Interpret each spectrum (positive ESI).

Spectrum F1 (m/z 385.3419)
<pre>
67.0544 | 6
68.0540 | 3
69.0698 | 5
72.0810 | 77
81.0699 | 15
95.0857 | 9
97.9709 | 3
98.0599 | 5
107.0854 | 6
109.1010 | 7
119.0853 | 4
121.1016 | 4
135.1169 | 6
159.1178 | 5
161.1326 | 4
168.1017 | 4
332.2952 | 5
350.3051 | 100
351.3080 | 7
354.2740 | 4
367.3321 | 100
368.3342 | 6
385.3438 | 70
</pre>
Likely formula C22H44N2O3 ([M+H]+, ion C22H45N2O3+). Estimated probability 0.97. RT = 295 s

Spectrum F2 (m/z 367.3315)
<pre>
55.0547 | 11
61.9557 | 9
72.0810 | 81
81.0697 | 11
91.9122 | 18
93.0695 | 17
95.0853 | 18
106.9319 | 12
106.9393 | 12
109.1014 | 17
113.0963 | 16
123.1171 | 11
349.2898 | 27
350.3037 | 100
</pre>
Assigned ions: 350.3037 C22H40NO2+, 95.0853 C7H11+, 72.0810 C4H10N+. The ion is C22H43N2O2+. Estimated probability 1.00. RT = 295 s

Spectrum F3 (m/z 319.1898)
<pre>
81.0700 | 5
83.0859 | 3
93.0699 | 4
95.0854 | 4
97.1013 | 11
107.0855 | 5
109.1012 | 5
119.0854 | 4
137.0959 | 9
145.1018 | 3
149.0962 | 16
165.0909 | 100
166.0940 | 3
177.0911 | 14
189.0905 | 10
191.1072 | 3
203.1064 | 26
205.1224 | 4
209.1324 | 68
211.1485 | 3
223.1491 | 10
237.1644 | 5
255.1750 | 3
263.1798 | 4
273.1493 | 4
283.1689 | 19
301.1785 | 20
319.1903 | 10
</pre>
The ion is C19H27O4+. Estimated probability 1.00. RT = 296 s

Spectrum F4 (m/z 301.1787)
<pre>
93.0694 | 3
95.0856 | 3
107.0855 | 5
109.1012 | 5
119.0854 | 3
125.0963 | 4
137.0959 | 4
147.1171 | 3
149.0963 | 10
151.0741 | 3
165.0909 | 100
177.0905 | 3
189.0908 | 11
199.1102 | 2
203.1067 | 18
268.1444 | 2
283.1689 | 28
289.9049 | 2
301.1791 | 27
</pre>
The ion is C19H25O3+. Estimated probability 0.96. RT = 297 s

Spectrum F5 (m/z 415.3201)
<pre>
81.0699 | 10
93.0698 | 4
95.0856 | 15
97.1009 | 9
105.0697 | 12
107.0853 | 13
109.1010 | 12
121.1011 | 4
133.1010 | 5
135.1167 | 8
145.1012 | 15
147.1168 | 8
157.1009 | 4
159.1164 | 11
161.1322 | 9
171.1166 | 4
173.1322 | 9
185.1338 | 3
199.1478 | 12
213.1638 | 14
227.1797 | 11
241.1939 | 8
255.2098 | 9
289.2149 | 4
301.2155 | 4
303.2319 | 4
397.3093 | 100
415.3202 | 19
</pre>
Fragments: 397.3093 C27H41O2+, 213.1638 C16H21+, 199.1478 C15H19+, 145.1012 C11H13+, 107.0853 C8H11+, 95.0856 C7H11+. The ion is C27H43O3+. Class: Steroids and steroid derivatives. Estimated probability 1.00. RT = 298 s

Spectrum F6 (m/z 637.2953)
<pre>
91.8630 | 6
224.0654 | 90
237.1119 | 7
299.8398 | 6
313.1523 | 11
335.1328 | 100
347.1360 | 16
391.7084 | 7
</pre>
No confident match or formula. RT = 309 s

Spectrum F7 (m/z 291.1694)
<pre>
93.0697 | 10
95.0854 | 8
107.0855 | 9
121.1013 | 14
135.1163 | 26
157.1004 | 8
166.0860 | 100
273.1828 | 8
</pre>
Main product ions: 166.0860 C9H12NO2+, 135.1163 C10H15+. Likely formula C16H22N2O3 ([M+H]+, ion C16H23N2O3+). Estimated probability 0.72. RT = 310 s

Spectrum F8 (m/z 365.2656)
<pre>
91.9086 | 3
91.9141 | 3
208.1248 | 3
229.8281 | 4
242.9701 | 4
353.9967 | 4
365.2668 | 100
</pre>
No annotation. RT = 319 s

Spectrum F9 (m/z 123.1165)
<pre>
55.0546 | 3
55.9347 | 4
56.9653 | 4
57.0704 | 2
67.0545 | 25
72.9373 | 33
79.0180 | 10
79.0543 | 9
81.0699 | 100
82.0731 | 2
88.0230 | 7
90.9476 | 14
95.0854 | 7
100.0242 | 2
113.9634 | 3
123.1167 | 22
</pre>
Fragment formulas: 95.0854 C7H11+, 81.0699 C6H9+, 79.0543 C6H7+, 67.0545 C5H7+. The ion is C9H15+. Estimated probability 1.00. RT = 319 s

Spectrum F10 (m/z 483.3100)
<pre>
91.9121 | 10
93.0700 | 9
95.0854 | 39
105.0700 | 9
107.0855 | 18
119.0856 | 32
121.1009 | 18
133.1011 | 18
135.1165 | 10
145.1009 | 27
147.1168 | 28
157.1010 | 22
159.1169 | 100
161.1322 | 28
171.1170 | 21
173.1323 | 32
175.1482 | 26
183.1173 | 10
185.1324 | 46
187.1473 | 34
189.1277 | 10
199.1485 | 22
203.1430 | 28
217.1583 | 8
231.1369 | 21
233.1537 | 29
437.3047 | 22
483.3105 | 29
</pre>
The ion is C30H43O5+. Estimated probability 0.99. RT = 321 s

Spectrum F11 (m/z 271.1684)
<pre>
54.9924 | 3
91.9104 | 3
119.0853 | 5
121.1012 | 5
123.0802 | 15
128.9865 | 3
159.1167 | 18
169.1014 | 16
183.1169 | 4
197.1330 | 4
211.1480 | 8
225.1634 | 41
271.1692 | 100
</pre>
The ion is C18H23O2+. Estimated probability 0.98. RT = 322 s

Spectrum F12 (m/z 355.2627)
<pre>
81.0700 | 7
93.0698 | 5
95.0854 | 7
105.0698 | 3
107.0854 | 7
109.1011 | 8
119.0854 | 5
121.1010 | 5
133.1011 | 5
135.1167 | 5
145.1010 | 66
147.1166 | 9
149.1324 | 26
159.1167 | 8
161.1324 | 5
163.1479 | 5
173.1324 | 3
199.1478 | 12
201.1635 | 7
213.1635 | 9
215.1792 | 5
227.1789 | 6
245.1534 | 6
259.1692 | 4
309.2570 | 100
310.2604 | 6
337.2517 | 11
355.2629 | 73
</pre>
Fragments: 337.2517 C24H33O+, 309.2570 C23H33+, 199.1478 C15H19+, 149.1324 C11H17+, 147.1166 C11H15+, 145.1010 C11H13+. The ion is C24H35O2+. Class: Steroids and steroid derivatives. Estimated probability 1.00. RT = 324 s

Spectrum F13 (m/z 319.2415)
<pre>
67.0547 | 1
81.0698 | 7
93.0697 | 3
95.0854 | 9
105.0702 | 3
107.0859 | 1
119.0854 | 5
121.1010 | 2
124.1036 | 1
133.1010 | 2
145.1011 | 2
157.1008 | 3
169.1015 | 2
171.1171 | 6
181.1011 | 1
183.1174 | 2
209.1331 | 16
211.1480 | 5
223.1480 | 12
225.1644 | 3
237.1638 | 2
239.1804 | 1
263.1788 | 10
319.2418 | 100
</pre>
Fragments: 223.1480 C17H19+, 209.1331 C16H17+. The ion is C24H31+. Estimated probability 0.90. RT = 325 s

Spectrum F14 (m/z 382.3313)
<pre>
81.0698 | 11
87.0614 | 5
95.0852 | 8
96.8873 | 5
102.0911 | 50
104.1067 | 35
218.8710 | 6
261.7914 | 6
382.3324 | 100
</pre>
Main product ions: 104.1067 C5H14NO+, 102.0911 C5H12NO+. The ion is C23H44NO3+. Class: Fatty Acyls. Estimated probability 1.00. RT = 331 s

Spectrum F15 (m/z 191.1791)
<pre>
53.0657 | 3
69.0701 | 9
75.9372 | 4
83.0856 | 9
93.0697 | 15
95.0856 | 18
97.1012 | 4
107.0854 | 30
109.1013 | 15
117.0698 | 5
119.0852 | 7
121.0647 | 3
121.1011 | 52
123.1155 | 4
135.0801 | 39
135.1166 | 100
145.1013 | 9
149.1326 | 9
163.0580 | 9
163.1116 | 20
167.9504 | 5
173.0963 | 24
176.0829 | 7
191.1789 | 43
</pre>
The ion is C14H23+. Estimated probability 1.00. RT = 333 s.
Ranked candidates for C14H24O [M+H-H2O]+: C=C(C)CC1(O)C2(C)CCC(C2)C1(C)C 8%; 2-methyl-4-(2,6,6-trimethylcyclohexen-1-yl)but-3-en-2-ol, CC1=C(C=CC(C)(C)O)C(C)(C)CCC1 6%; 3,7-dimethyldodeca-1,6,10-trien-3-ol, C=CC(C)(O)CCC=C(C)CCC=CC 3%; other 83%

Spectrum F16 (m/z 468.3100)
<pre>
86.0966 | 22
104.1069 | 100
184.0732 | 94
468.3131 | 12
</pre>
The ion is C22H47NO7P+. Class: Glycerophospholipids. Estimated probability 1.00. RT = 338 s

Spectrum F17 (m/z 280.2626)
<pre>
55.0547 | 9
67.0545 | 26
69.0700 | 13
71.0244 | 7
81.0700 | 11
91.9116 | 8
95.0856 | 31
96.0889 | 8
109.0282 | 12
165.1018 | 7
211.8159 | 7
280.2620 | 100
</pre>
The ion is C18H34NO+. Estimated probability 1.00. RT = 339 s

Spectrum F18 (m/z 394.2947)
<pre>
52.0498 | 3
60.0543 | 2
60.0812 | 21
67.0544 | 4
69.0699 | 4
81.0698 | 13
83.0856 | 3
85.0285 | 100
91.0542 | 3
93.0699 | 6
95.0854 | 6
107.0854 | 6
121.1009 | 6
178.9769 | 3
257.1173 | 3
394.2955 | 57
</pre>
The ion is C23H40NO4+. Class: Fatty Acyls. Estimated probability 1.00. RT = 340 s

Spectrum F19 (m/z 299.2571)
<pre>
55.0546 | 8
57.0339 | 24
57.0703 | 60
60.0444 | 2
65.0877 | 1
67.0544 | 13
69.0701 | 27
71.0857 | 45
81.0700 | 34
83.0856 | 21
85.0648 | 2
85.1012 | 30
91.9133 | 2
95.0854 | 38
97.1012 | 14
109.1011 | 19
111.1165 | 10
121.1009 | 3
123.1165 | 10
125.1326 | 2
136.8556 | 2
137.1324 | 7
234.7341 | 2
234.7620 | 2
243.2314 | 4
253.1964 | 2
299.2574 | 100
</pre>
The ion is C18H35O3+. Class: Glycerolipids. Estimated probability 1.00. RT = 340 s

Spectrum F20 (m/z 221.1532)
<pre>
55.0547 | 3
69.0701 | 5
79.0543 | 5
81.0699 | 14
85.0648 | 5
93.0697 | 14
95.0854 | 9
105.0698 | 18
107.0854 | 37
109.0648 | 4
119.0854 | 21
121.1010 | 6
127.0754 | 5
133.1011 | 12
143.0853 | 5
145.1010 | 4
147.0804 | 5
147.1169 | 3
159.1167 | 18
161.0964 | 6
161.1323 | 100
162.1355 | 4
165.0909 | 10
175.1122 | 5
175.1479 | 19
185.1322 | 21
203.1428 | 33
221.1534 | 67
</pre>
Peaks explained: 161.1323 C12H17+, 107.0854 C8H11+. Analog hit: Walleminone | C=C1CC(O)C(O)C(C)C(=O)CC2C1CC2(C)C | [M+H-H2O]+ | delta -14.0157 | -CH2. (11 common, 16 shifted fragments) Ion formula C14H21O2+. The scaffold is a hypothesis. RT = 344 s

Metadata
Organism or sample type: Mus musculus
Acquired on: Q Exactive
Study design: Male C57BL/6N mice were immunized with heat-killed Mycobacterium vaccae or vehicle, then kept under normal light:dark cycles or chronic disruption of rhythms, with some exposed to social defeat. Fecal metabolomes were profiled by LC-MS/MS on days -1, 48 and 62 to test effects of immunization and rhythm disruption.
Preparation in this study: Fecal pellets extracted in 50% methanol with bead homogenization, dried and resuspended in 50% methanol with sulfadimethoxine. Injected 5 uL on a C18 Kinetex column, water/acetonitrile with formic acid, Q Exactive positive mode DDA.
This injection: treatment: heat-killed Mycobacterium vaccae immunization (vs vehicle); strain: C57BL/6N; method: C18 reverse phase, positive mode, Q Exactive; time: day 48; social defeat: SHC; latitude and longitude as deposited: 40.10 N, 107.25 W; material: feces; setting: chronic disruption of rhythms
Title: ONR Primary - Stool
Tags: GNPS, stool, sleep, metabolomics
MassIVE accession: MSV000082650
